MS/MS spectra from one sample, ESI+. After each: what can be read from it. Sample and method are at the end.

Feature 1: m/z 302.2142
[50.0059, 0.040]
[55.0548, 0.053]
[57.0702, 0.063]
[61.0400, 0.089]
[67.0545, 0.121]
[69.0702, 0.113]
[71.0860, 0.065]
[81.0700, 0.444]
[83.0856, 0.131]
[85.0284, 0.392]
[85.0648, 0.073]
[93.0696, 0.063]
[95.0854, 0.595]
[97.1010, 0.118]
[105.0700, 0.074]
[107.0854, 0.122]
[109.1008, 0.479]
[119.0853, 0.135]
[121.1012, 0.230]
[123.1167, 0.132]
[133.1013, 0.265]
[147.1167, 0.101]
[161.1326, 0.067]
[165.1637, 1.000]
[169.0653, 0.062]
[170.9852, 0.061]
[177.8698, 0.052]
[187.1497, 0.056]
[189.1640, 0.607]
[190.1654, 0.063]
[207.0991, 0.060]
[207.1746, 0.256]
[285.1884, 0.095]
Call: Best ion formula, uncertain: C16H32NO2S+. Confidence 0.81. RT = 5.1 min.
Assigned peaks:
55.0548 C4H7+
57.0702 C4H9+
67.0545 C5H7+
69.0702 C5H9+
71.0860 C5H11+
81.0700 C6H9+
83.0856 C6H11+
85.0284 C4H5O2+
85.0648 C5H9O+
93.0696 C7H9+
95.0854 C7H11+
97.1010 C7H13+
105.0700 C8H9+
107.0854 C8H11+
109.1008 C8H13+
119.0853 C9H11+
121.1012 C9H13+
123.1167 C9H15+
133.1013 C10H13+
147.1167 C11H15+
161.1326 C12H17+
165.1637 C12H21+
189.1640 C14H21+
207.1746 C14H23O+
285.1884 C16H29O2S+

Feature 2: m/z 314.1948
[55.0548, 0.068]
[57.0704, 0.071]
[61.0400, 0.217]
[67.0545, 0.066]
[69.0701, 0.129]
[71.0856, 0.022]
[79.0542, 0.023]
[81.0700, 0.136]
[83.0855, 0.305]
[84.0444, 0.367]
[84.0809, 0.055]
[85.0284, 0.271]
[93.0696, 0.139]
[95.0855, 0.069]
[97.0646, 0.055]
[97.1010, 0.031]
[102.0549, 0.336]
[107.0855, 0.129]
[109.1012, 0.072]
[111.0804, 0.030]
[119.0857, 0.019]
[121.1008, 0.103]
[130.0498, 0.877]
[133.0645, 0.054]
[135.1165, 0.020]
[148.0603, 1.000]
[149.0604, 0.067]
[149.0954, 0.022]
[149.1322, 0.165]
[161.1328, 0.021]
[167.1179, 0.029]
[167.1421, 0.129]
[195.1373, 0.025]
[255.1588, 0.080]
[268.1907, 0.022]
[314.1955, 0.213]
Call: Composition C16H28NO5+; not identified further. Confidence 0.99. RT = 4.8 min.
Assigned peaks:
55.0548 C4H7+
57.0704 C4H9+
67.0545 C5H7+
69.0701 C5H9+
81.0700 C6H9+
83.0855 C6H11+
84.0444 C4H6NO+
84.0809 C5H10N+
85.0284 C4H5O2+
93.0696 C7H9+
95.0855 C7H11+
97.0646 C6H9O+
102.0549 C4H8NO2+
107.0855 C8H11+
109.1012 C8H13+
121.1008 C9H13+
130.0498 C5H8NO3+
133.0645 C9H9O+
148.0603 C5H10NO4+
149.0604 C9H9O2+
149.1322 C11H17+
167.1421 C11H19O+
255.1588 C14H23O4+
314.1955 C16H28NO5+ precursor

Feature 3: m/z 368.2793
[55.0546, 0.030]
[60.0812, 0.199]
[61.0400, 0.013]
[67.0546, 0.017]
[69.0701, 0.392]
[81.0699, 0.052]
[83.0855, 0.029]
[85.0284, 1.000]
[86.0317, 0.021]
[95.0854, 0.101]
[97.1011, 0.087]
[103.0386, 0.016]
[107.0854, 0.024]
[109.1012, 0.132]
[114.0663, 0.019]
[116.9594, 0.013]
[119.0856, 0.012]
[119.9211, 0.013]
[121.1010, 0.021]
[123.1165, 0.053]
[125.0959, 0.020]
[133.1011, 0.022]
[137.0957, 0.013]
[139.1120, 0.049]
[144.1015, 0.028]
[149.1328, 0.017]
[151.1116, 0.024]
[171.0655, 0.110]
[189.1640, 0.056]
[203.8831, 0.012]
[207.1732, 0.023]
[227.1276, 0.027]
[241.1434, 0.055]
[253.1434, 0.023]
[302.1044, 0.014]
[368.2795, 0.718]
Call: Level 3: related to CAR 18:2, with -C4H8 (-56.0626 Da). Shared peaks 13, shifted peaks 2. Ion C21H38NO4+, neutral C21H37NO4. Reads as C4H8 fewer (shorter chain). Treat the relationship as a lead only. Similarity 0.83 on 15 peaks. RT = 5.0 min.
Assigned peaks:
55.0546 C4H7+
60.0812 C3H10N+
67.0546 C5H7+
69.0701 C5H9+
81.0699 C6H9+
83.0855 C6H11+
85.0284 C4H5O2+
95.0854 C7H11+
97.1011 C7H13+
109.1012 C8H13+
121.1010 C9H13+
123.1165 C9H15+
144.1015 C7H14NO2+
189.1640 C14H21+
207.1732 C14H23O+
368.2795 C21H38NO4+ precursor

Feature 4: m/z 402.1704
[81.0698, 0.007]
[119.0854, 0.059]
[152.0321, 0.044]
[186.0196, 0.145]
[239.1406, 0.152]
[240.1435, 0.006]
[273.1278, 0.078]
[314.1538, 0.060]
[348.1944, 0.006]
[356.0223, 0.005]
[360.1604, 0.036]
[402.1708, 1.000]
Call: Ion C20H29NNaO4S+, likely [M+Na]+ of C20H29NO4S; structure open. Confidence 0.96. RT = 5.1 min.
Assigned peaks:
81.0698 C6H9+
119.0854 C9H11+
152.0321 C5H7NNaO3+
186.0196 C5H9NNaO3S+
239.1406 C15H20NaO+
273.1278 C15H22NaOS+
314.1538 C17H25NNaOS+
360.1604 C18H27NNaO3S+
402.1708 C20H29NNaO4S+ precursor

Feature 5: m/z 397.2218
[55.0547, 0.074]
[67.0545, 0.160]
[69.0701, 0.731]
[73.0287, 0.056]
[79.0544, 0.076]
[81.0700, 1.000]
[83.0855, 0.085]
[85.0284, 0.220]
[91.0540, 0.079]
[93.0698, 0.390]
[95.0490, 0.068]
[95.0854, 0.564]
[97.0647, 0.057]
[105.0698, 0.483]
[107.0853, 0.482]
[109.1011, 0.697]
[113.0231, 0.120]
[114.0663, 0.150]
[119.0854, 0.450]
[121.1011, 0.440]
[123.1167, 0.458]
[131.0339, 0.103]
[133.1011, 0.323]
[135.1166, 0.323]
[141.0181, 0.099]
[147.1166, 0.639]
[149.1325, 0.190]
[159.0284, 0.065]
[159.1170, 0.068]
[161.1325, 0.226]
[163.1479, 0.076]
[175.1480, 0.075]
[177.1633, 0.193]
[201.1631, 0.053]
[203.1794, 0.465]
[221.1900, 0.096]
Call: Composition C21H33O7+; not identified further. Confidence 1.00. RT = 4.9 min.
Assigned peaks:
55.0547 C4H7+
67.0545 C5H7+
69.0701 C5H9+
73.0287 C3H5O2+
79.0544 C6H7+
81.0700 C6H9+
83.0855 C6H11+
85.0284 C4H5O2+
91.0540 C7H7+
93.0698 C7H9+
95.0490 C6H7O+
95.0854 C7H11+
97.0647 C6H9O+
105.0698 C8H9+
107.0853 C8H11+
109.1011 C8H13+
113.0231 C5H5O3+
119.0854 C9H11+
121.1011 C9H13+
123.1167 C9H15+
131.0339 C5H7O4+
133.1011 C10H13+
135.1166 C10H15+
141.0181 C6H5O4+
147.1166 C11H15+
149.1325 C11H17+
159.0284 C6H7O5+
159.1170 C12H15+
161.1325 C12H17+
163.1479 C12H19+
175.1480 C13H19+
177.1633 C13H21+
201.1631 C15H21+
203.1794 C15H23+
221.1900 C15H25O+

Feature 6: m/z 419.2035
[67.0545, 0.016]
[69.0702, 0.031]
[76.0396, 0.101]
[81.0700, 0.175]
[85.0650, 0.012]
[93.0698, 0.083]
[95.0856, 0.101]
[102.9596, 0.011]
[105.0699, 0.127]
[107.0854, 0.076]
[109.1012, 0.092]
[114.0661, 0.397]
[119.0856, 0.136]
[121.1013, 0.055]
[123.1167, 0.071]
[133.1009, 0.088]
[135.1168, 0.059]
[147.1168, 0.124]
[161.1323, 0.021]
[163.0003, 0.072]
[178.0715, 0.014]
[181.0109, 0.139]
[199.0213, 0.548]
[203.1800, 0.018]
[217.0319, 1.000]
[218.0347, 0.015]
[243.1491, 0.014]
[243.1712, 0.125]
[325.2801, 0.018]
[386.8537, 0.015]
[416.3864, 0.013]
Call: Ion C21H32NaO7+, likely [M+Na]+ of C21H32O7; structure open. Confidence 0.97. RT = 5.0 min.
Assigned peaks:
81.0700 C6H9+
93.0698 C7H9+
95.0856 C7H11+
105.0699 C8H9+
107.0854 C8H11+
109.1012 C8H13+
119.0856 C9H11+
121.1013 C9H13+
123.1167 C9H15+
133.1009 C10H13+
135.1168 C10H15+
147.1168 C11H15+
163.0003 C6H4NaO4+
181.0109 C6H6NaO5+
199.0213 C6H8NaO6+
217.0319 C6H10NaO7+
243.1712 C15H24NaO+

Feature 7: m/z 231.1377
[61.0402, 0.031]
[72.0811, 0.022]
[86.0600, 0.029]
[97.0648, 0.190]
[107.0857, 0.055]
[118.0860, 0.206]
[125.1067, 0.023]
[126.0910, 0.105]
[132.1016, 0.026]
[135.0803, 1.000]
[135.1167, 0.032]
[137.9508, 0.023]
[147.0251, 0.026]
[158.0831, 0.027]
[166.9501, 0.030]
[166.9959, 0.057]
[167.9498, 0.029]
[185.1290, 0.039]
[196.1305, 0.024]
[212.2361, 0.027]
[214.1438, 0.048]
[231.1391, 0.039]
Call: Composition C15H19O2+; not identified further. Confidence 0.97. RT = 5.1 min.
Assigned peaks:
97.0648 C6H9O+
107.0857 C8H11+
135.0803 C9H11O+
231.1391 C15H19O2+ precursor

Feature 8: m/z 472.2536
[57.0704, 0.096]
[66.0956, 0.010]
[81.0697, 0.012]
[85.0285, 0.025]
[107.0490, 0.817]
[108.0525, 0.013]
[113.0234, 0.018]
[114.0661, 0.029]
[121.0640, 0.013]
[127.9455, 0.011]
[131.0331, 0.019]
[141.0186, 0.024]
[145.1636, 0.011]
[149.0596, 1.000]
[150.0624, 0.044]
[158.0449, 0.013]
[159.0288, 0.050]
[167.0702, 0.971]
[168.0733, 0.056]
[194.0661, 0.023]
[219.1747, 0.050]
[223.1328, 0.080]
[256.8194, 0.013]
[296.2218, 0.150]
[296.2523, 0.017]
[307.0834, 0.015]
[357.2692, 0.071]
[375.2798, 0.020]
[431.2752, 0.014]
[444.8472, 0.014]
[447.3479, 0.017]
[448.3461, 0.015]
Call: Ion C23H38NO9+, likely [M+NH4]+ of C23H34O9; structure open. Confidence 0.91. RT = 4.9 min.
Chance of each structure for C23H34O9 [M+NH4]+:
0.19 CC(C)(C)c1cc(CCC(=O)OC2OC(C(=O)O)C(O)C(O)C2O)cc(C(C)(C)C)c1O (in silico)
0.81 something else
Assigned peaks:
57.0704 C4H9+
107.0490 C7H7O+
149.0596 C9H9O2+
159.0288 C6H7O5+
167.0702 C9H11O3+
219.1747 C15H23O+
223.1328 C13H19O3+
296.2218 C17H30NO3+

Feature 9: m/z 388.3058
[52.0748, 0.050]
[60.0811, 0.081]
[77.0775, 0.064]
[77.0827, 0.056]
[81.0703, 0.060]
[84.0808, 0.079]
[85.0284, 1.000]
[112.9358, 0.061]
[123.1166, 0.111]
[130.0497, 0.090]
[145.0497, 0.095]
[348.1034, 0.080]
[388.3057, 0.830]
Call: Level 3: CAR 14:0;O | C21H41NO5 | [M+H]+. RT = 5.3 min.
Assigned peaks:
60.0811 C3H10N+
81.0703 C6H9+
84.0808 C5H10N+
85.0284 C4H5O2+
123.1166 C9H15+
130.0497 C5H8NO3+
145.0497 C6H9O4+
388.3057 C21H42NO5+ precursor

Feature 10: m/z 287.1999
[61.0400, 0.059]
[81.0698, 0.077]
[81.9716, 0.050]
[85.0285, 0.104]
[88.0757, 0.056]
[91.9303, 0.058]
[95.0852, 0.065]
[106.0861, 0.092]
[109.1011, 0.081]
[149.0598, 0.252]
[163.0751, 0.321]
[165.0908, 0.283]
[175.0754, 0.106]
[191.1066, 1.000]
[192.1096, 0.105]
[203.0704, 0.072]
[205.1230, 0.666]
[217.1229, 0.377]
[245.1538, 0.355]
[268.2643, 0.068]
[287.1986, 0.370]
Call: Composition C19H27O2+; not identified further. Likely class: Prenol lipids. Confidence 0.99. RT = 5.2 min.
Assigned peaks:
81.0698 C6H9+
85.0285 C4H5O2+
95.0852 C7H11+
109.1011 C8H13+
149.0598 C9H9O2+
163.0751 C10H11O2+
165.0908 C10H13O2+
175.0754 C11H11O2+
191.1066 C12H15O2+
205.1230 C13H17O2+
217.1229 C14H17O2+
245.1538 C16H21O2+
287.1986 C19H27O2+ precursor

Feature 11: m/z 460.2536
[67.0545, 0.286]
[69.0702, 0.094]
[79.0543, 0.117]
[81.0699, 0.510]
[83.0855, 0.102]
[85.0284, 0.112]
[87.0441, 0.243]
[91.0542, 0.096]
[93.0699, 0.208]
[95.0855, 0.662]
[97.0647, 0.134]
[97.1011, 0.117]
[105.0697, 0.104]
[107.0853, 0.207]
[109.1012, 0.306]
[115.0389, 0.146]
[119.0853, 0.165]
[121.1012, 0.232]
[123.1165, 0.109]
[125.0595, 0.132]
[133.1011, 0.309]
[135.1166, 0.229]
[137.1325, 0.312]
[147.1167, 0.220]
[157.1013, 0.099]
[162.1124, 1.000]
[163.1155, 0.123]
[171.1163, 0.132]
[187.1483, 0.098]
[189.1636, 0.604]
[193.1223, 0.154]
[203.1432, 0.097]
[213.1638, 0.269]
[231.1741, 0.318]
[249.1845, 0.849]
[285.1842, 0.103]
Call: Composition C22H38NO9+; not identified further. Confidence 0.97. RT = 4.9 min.
Assigned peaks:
67.0545 C5H7+
69.0702 C5H9+
79.0543 C6H7+
81.0699 C6H9+
83.0855 C6H11+
85.0284 C4H5O2+
87.0441 C4H7O2+
91.0542 C7H7+
93.0699 C7H9+
95.0855 C7H11+
97.0647 C6H9O+
97.1011 C7H13+
105.0697 C8H9+
107.0853 C8H11+
109.1012 C8H13+
115.0389 C5H7O3+
119.0853 C9H11+
121.1012 C9H13+
123.1165 C9H15+
125.0595 C7H9O2+
133.1011 C10H13+
135.1166 C10H15+
137.1325 C10H17+
147.1167 C11H15+
157.1013 C12H13+
162.1124 C7H16NO3+
171.1163 C13H15+
187.1483 C14H19+
189.1636 C14H21+
193.1223 C12H17O2+
203.1432 C14H19O+
213.1638 C16H21+
231.1741 C16H23O+
249.1845 C16H25O2+
285.1842 C19H25O2+

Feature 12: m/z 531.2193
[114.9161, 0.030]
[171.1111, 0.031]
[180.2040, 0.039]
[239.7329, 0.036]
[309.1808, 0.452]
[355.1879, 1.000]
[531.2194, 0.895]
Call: Ion C26H36NaO10+, likely [M+Na]+ of C26H36O10; structure open. Confidence 0.92. RT = 5.2 min.
Assigned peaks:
355.1879 C20H28NaO4+
531.2194 C26H36NaO10+ precursor

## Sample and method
Organism: Homo sapiens
MS platform: Q Exactive
This injection: material: urine; clinical group: type 1 diabetes, overweight; method: C18 RP-UHPLC, positive mode, Q Exactive
Data set: IIN - Seed Urine Data
Tags: Urine, Diabetes, Human
Accession: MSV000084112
